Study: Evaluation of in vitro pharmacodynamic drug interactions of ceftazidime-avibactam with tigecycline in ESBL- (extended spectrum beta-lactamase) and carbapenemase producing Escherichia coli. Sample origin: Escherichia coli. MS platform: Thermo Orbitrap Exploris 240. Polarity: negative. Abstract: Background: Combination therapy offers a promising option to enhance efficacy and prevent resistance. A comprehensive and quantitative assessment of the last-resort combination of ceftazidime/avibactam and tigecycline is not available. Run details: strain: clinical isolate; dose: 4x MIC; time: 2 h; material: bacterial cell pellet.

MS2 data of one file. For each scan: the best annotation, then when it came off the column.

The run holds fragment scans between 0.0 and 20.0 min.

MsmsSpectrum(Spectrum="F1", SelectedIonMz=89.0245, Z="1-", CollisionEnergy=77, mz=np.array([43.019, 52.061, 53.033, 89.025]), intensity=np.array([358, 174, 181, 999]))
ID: Composition C3H5O3-; not identified further. Observed at 3.37 min.
Assigned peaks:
- 43.019 = C2H3O- loss of CH2O2
- 89.025 = C3H5O3- precursor

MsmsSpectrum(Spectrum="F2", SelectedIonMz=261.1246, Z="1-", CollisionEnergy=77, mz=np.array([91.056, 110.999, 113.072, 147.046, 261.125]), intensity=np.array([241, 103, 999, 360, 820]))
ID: Composition C14H17N2O3-; not identified further. Observed at 4.55 min.
Assigned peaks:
- 91.056 = C7H7-
- 113.072 = C5H9N2O-
- 147.046 = C9H7O2-
- 261.125 = C14H17N2O3- precursor

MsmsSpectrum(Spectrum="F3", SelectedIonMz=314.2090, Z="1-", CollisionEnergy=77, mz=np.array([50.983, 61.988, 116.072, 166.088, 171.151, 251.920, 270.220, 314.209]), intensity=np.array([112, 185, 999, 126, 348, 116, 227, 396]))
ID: Composition C15H28N3O4-; not identified further. Observed at 2.86 min.
Assigned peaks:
- 116.072 = C5H10NO2-
- 166.088 = C9H12NO2-
- 171.151 = C9H19N2O-
- 270.220 = C14H28N3O2- loss of CO2
- 314.209 = C15H28N3O4- precursor

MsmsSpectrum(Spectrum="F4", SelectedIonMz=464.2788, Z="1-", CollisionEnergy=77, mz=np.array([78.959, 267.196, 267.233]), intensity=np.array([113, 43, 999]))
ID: Level 3: LPE 17:1 | C22H44NO7P | [M-H]-. The chain is known only by its carbons and double bonds. Observed at 1.63 min.
Assigned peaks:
- 78.959 = O3P-
- 267.196 = C16H27O3-
- 267.233 = C17H31O2-

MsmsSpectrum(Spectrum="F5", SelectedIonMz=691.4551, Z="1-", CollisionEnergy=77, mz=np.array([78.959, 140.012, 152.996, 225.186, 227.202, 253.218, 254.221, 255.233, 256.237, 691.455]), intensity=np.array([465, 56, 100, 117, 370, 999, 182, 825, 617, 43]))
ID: [M-H]- of PG 14:0_16:1, C36H69O10P (rule-based lipid annotation). Observed at 1.56 min.
Assigned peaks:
- 78.959 = O3P-
- 152.996 = C3H6O5P-
- 225.186 = C14H25O2-
- 227.202 = C14H27O2-
- 253.218 = C16H29O2-
- 255.233 = C16H31O2-
- 691.455 = C36H68O10P- precursor

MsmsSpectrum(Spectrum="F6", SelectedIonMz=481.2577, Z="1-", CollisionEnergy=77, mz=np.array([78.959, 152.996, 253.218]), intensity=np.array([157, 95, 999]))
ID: lysophosphatidylglycerol; LPG 16:1; C22H43O9P; [M-H]-. The chain is known only by its carbons and double bonds. Observed at 1.59 min.
Assigned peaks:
- 78.959 = O3P-
- 152.996 = C3H6O5P-
- 253.218 = C16H29O2-

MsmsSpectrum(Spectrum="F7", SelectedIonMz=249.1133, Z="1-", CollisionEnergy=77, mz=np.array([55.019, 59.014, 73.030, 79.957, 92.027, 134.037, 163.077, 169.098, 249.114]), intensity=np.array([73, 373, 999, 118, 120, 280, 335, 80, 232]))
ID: Likely formula C14H18O4 ([M-H]-, ion C14H17O4-). Observed at 1.49 min.
Structure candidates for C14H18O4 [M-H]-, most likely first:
- CCOc1ccc(C(=O)CCC(C)C(=O)O)cc1 (in silico), p=13%
- something else, p=87%
Assigned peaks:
- 55.019 = C3H3O-
- 59.014 = C2H3O2-
- 73.030 = C3H5O2-
- 92.027 = C6H4O-•
- 134.037 = C8H6O2-•
- 163.077 = C10H11O2- loss of C4H6O2
- 249.114 = C14H17O4- precursor

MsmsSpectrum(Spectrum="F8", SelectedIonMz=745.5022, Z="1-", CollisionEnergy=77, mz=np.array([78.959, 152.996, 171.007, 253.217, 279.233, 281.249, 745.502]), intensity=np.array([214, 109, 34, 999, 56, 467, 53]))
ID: Lipid: PG 16:1_18:1 (C40H75O10P, [M-H]-). Chain lengths come from the fragments; sn-positions and double-bond positions are open. Observed at 1.52 min.
Assigned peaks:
- 78.959 = O3P-
- 152.996 = C3H6O5P-
- 253.217 = C16H29O2-
- 279.233 = C18H31O2-
- 281.249 = C18H33O2-
- 745.502 = C40H74O10P- precursor

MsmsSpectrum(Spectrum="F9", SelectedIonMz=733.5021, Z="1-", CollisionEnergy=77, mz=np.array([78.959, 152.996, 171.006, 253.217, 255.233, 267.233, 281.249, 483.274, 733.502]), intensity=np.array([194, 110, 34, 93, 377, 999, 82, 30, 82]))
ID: Fragments are those of a phosphatidylglycerol (or its isomer BMP). Mass fits PG 16:0_17:1, C39H75O10P, as [M-H]-. Observed at 1.55 min.
Assigned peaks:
- 78.959 = O3P-
- 152.996 = C3H6O5P-
- 253.217 = C16H29O2-
- 255.233 = C16H31O2-
- 267.233 = C17H31O2-
- 281.249 = C18H33O2-
- 733.502 = C39H74O10P- precursor

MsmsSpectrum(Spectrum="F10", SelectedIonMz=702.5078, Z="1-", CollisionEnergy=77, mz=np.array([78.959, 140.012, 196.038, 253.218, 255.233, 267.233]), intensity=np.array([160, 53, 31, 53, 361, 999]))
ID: phosphatidylethanolamine; PE 16:0_17:1; C38H74NO8P; [M-H]-. Chain lengths come from the fragments; sn-positions and double-bond positions are open. Observed at 1.58 min.
Assigned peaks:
- 78.959 = O3P-
- 140.012 = C2H7NO4P-
- 253.218 = C16H29O2-
- 255.233 = C16H31O2-
- 267.233 = C17H31O2-

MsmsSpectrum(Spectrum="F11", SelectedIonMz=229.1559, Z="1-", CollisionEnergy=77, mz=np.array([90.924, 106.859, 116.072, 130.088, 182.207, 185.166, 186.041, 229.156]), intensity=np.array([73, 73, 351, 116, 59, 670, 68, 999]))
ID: Likely formula C11H22N2O3 ([M-H]-, ion C11H21N2O3-). Observed at 2.99 min.
Structure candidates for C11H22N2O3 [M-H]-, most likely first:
- Valylleucine, CC(C)CC(NC(=O)C(N)C(C)C)C(=O)O, p=24%
- ValylIsoleucine, CCC(C)C(NC(=O)C(N)C(C)C)C(=O)O, p=15%
- Leucylvaline, CC(C)CC(N)C(=O)NC(C(=O)O)C(C)C, p=3%
- something else, p=58%
Assigned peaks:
- 116.072 = C5H10NO2-
- 130.088 = C6H12NO2- loss of C5H9NO
- 185.166 = C10H21N2O- loss of CO2
- 229.156 = C11H21N2O3- precursor

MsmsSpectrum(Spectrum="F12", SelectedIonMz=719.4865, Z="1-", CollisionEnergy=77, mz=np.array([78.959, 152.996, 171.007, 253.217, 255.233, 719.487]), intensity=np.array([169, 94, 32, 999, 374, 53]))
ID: Lipid: PG 16:0_16:1 (C38H73O10P, [M-H]-). Double-bond positions are not determined. Observed at 1.54 min.
Assigned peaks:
- 78.959 = O3P-
- 152.996 = C3H6O5P-
- 253.217 = C16H29O2-
- 255.233 = C16H31O2-
- 719.487 = C38H72O10P- precursor

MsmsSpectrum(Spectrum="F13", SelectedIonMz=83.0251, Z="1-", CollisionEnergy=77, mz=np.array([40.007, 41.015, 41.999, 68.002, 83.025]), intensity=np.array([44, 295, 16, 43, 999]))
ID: Likely formula C3H4N2O ([M-H]-, ion C3H3N2O-). Observed at 1.49 min.
Structure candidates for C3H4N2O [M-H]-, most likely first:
- N-cyanoacetamide, CC(=O)NC#N, p=43%
- something else, p=57%
Assigned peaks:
- 41.999 = CNO- loss of C2H3N
- 68.002 = C2N2O-•
- 83.025 = C3H3N2O- precursor

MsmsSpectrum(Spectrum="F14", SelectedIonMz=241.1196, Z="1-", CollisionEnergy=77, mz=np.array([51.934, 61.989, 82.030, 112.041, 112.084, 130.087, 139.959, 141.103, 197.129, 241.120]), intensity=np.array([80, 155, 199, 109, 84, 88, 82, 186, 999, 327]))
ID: Composition C11H17N2O4-; not identified further. Likely class: Carboxylic acids and derivatives. Observed at 3.20 min.
Assigned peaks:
- 82.030 = C4H4NO-
- 112.041 = C5H6NO2-
- 130.087 = C6H12NO2-
- 141.103 = C7H13N2O-
- 197.129 = C10H17N2O2- loss of CO2
- 241.120 = C11H17N2O4- precursor

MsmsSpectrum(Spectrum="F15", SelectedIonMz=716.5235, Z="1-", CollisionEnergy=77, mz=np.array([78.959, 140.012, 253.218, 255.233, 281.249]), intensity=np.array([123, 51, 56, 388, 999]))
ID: Lipid: PE 16:0_18:1 (C39H76NO8P, [M-H]-). Chain lengths come from the fragments; sn-positions and double-bond positions are open. Observed at 1.57 min.
Assigned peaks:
- 78.959 = O3P-
- 140.012 = C2H7NO4P-
- 253.218 = C16H29O2-
- 255.233 = C16H31O2-
- 281.249 = C18H33O2-

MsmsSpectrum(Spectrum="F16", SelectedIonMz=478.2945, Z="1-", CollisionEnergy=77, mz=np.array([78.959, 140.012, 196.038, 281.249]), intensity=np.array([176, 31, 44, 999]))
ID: Lipid: LPE 18:1 (C23H46NO7P, [M-H]-). Observed at 1.59 min.
Assigned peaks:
- 78.959 = O3P-
- 196.038 = C5H11NO5P-
- 281.249 = C18H33O2-

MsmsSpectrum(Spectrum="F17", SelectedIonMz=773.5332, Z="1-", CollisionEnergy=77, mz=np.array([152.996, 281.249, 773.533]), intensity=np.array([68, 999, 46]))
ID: Lipid: PG 18:1_18:1 (C42H79O10P, [M-H]-). Double-bond positions are not determined. Observed at 1.51 min.
Assigned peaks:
- 152.996 = C3H6O5P-
- 281.249 = C18H33O2-
- 773.533 = C42H78O10P- precursor

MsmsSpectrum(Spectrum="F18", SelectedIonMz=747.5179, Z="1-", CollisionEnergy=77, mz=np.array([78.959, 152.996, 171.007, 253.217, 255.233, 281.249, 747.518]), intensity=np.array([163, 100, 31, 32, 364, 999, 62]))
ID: phosphatidylglycerol (or its isomer BMP); PG 16:0_18:1; C40H77O10P; [M-H]-. Observed at 1.53 min.
Assigned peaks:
- 78.959 = O3P-
- 152.996 = C3H6O5P-
- 255.233 = C16H31O2-
- 281.249 = C18H33O2-
- 747.518 = C40H76O10P- precursor

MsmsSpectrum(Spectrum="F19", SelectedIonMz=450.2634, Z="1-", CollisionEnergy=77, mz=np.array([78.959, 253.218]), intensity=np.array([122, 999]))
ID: Lipid: LPE 16:1 (C21H42NO7P, [M-H]-). Observed at 1.60 min.
Assigned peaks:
- 78.959 = O3P-
- 253.218 = C16H29O2-

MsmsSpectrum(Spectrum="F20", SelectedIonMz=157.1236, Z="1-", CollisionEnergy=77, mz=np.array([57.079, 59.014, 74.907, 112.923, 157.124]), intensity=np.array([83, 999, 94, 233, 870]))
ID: Likely formula C9H18O2 ([M-H]-, ion C9H17O2-). Observed at 1.98 min.
Assigned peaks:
- 59.014 = C2H3O2- loss of C7H14
- 157.124 = C9H17O2- precursor

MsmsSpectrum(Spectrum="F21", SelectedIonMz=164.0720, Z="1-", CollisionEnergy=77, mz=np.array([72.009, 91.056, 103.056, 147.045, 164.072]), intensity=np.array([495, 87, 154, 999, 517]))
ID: Best structure, with high confidence: Phenylalanine, NC(Cc1ccccc1)C(=O)O (C9H11NO2, [M-H]-). Likely class: Carboxylic acids and derivatives. Observed at 4.98 min.
Structure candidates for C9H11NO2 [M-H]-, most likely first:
- Phenylalanine, NC(Cc1ccccc1)C(=O)O, p=97%
- something else, p=3%
Assigned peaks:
- 72.009 = C2H2NO2- loss of C7H8
- 91.056 = C7H7- from *Cc1ccccc1
- 103.056 = C8H7- loss of CH3NO2
- 147.045 = C9H7O2- loss of NH3
- 164.072 = C9H10NO2- precursor

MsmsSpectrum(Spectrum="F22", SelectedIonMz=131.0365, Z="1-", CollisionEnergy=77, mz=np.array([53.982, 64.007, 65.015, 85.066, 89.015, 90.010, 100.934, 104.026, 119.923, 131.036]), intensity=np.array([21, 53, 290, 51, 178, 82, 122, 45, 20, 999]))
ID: Composition C6H3N4-; not identified further. Likely class: Organonitrogen compounds. Observed at 1.45 min.
Assigned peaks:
- 64.007 = C3N2-•
- 65.015 = C3HN2- loss of C3H2N2
- 90.010 = C4N3- loss of C2H3N
- 131.036 = C6H3N4- precursor

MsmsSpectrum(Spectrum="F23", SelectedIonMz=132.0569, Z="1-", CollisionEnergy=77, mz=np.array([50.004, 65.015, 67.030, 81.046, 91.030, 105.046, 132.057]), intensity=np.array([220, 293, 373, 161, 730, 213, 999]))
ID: Composition C7H6N3-; not identified further. Observed at 1.45 min.
Assigned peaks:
- 50.004 = C3N- loss of C4H6N2
- 65.015 = C3HN2- loss of C4H5N
- 67.030 = C3H3N2- loss of C4H3N
- 91.030 = C5H3N2- loss of C2H3N
- 105.046 = C6H5N2- loss of HCN
- 132.057 = C7H6N3- precursor

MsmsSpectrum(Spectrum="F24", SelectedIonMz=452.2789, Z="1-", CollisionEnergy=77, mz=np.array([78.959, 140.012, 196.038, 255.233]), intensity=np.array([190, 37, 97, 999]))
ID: Lipid: LPE 16:0 (C21H44NO7P, [M-H]-). The spectrum gives chain length, not branching or attachment site. Observed at 1.65 min.
Assigned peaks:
- 78.959 = O3P-
- 196.038 = C5H11NO5P-
- 255.233 = C16H31O2-

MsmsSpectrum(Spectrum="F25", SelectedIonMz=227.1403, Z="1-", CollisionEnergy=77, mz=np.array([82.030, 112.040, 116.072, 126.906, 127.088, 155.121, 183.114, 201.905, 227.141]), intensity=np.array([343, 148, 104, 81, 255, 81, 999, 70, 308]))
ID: Likely formula C11H20N2O3 ([M-H]-, ion C11H19N2O3-). Observed at 5.03 min.
Assigned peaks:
- 82.030 = C4H4NO-
- 112.040 = C5H6NO2-
- 116.072 = C5H10NO2-
- 127.088 = C6H11N2O-
- 183.114 = C9H15N2O2- loss of C2H4O
- 227.141 = C11H19N2O3- precursor

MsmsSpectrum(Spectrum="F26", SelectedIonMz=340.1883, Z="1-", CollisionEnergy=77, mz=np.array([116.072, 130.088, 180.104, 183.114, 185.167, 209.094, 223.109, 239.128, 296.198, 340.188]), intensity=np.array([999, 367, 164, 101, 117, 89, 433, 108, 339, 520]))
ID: Composition C16H26N3O5-; not identified further. Observed at 2.29 min.
Assigned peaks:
- 116.072 = C5H10NO2-
- 130.088 = C6H12NO2-
- 180.104 = C10H14NO2-
- 183.114 = C9H15N2O2-
- 185.167 = C10H21N2O-
- 209.094 = C10H13N2O3-
- 223.109 = C11H15N2O3-
- 296.198 = C15H26N3O3- loss of CO2
- 340.188 = C16H26N3O5- precursor

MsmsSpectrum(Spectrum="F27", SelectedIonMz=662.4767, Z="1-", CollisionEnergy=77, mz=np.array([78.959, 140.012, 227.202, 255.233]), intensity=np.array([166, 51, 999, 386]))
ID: phosphatidylethanolamine; PE 14:0_16:0; C35H70NO8P; [M-H]-. Observed at 1.58 min.
Assigned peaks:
- 78.959 = O3P-
- 140.012 = C2H7NO4P-
- 227.202 = C14H27O2-
- 255.233 = C16H31O2-
